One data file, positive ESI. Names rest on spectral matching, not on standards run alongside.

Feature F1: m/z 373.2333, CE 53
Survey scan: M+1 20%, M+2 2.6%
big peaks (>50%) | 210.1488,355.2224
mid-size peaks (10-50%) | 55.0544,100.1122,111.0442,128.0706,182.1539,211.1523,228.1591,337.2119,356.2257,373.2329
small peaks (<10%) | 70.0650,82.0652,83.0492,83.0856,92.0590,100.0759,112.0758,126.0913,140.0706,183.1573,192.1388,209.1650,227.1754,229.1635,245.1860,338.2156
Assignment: Ion formula C18H33N2O6+; adduct and structure open. Eluted at 1485 s.

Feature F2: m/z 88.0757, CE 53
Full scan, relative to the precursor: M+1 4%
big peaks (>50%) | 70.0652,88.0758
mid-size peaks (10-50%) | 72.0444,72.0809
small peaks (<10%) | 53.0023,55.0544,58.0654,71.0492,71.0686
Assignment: Ion formula C4H10NO+; adduct and structure open. Eluted at 1489 s.

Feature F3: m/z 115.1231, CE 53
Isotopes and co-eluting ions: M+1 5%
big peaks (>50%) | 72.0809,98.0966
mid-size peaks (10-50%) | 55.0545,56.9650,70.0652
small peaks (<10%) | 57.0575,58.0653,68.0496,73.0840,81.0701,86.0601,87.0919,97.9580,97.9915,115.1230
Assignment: Ion C6H15N2+, likely [M+H]+ of C6H14N2; structure open. Eluted at 1490 s.

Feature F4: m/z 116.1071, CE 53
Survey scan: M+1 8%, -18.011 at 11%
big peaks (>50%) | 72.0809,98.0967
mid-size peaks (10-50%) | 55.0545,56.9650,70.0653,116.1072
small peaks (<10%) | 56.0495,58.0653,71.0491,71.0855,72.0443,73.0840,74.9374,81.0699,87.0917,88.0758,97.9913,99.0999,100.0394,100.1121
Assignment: Ion formula C6H14NO+; adduct and structure open. Eluted at 1490 s.

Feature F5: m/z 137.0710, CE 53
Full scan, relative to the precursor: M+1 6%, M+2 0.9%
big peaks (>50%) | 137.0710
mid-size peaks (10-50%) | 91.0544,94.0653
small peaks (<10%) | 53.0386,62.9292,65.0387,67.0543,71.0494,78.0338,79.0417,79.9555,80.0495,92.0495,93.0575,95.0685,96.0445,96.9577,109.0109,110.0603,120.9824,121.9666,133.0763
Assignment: Formula C7H9N2O, ion [M]+. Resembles 1-Methylnicotinamide (C[n+]1cccc(C(N)=O)c1) but not peak for peak; possibly an isomer. Class: Pyridines and derivatives. Eluted at 1492 s.

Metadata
Mass spectrometer: Thermo Q Exactive Orbitrap
Study design: Ovarian cancer cell lines OVCAR-5 and CaOV3 and their carboplatin-resistant derivatives were compared by untargeted metabolomics to find features of chemoresistance. Media-only controls, extraction blanks and pooled QCs were also run.
Method: MS/MS positive mode
Run type: pooled QC
Run details: material: Cultured cells; chromatography: HILIC; SeQuant ZIC-pHILIC (150 x 4.2 mm, 5 um)
Data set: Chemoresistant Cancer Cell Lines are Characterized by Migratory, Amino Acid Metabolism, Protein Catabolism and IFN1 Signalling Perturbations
